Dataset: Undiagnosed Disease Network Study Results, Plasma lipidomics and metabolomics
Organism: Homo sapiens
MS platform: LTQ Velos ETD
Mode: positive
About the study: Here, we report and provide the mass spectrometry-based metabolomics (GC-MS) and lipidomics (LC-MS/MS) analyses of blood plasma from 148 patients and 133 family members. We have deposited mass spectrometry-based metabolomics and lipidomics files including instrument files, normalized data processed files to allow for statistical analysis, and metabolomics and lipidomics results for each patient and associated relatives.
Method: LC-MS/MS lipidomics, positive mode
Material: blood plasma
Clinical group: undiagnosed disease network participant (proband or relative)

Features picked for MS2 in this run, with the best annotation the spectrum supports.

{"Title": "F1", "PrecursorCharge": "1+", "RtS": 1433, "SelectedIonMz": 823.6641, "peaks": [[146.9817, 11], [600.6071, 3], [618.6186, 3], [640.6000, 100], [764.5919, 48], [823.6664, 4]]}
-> C46H93N2NaO6P+; most likely C46H93N2O6P as [M+Na]+. No structure assigned. Estimated probability 0.92.
Peak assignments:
- m/z 146.9817 C2H5NaO4P+
- m/z 764.5919 C43H84NNaO6P+ (loss of C3H9N)
- m/z 823.6664 C46H93N2NaO6P+ precursor

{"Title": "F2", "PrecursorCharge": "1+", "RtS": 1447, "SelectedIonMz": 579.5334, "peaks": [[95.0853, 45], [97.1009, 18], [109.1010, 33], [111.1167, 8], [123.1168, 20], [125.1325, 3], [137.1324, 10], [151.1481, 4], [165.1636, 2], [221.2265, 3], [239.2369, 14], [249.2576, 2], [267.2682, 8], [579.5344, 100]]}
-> Ion formula C37H71O4+; adduct and structure open. Class: Glycerolipids. Estimated probability 1.00.
Peak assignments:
- m/z 95.0853 C7H11+
- m/z 97.1009 C7H13+
- m/z 109.1010 C8H13+
- m/z 111.1167 C8H15+
- m/z 123.1168 C9H15+
- m/z 125.1325 C9H17+
- m/z 137.1324 C10H17+
- m/z 151.1481 C11H19+
- m/z 165.1636 C12H21+
- m/z 221.2265 C16H29+
- m/z 239.2369 C16H31O+
- m/z 249.2576 C18H33+
- m/z 267.2682 C18H35O+
- m/z 579.5344 C37H71O4+ precursor

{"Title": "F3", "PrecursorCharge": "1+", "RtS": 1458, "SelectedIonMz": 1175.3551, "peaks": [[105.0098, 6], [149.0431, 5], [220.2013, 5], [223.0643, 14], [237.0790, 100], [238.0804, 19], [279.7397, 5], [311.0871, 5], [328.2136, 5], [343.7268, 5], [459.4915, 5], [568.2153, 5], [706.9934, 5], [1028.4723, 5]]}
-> Unknown.

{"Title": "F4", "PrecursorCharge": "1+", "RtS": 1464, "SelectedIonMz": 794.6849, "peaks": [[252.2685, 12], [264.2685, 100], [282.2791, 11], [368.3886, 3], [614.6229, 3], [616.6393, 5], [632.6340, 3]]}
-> C48H92NO7+; most likely C48H93NO8 as [M+H-H2O]+. No structure assigned. Class: Sphingolipids. Estimated probability 0.99.
Peak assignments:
- m/z 252.2685 C17H34N+
- m/z 264.2685 C18H34N+
- m/z 282.2791 C18H36NO+
- m/z 616.6393 C42H82NO+

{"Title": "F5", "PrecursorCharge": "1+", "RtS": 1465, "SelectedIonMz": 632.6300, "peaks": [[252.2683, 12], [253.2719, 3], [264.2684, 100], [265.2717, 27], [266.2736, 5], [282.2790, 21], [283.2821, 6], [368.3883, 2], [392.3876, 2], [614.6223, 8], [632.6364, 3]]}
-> ceramide; Cer 18:1;O2/24:0; C42H83NO3; [M+H-H2O]+. Double-bond positions are not determined.
Peak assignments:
- m/z 252.2683 C17H34N+
- m/z 264.2684 C18H34N+
- m/z 282.2790 C18H36NO+
- m/z 614.6223 C42H80NO+ (loss of H2O)
- m/z 632.6364 C42H82NO2+ precursor

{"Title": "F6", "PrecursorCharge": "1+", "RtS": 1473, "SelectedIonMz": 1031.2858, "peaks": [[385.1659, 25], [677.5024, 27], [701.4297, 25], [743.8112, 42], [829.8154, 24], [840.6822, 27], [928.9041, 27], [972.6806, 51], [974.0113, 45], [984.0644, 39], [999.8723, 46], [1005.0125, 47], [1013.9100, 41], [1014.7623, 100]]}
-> No confident match or formula.

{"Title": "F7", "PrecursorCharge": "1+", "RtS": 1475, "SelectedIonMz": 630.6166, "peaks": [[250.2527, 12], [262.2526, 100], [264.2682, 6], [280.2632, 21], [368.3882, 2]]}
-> Ion formula C42H80NO2+; adduct and structure open. Class: Fatty Acyls. Estimated probability 1.00.
Peak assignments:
- m/z 250.2527 C17H32N+
- m/z 262.2526 C18H32N+
- m/z 264.2682 C18H34N+
- m/z 280.2632 C18H34NO+

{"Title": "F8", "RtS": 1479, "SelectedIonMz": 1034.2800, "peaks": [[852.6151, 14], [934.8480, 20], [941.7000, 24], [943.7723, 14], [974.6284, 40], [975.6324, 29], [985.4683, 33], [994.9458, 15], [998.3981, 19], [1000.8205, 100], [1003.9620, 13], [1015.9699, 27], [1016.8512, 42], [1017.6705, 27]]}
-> No annotation.
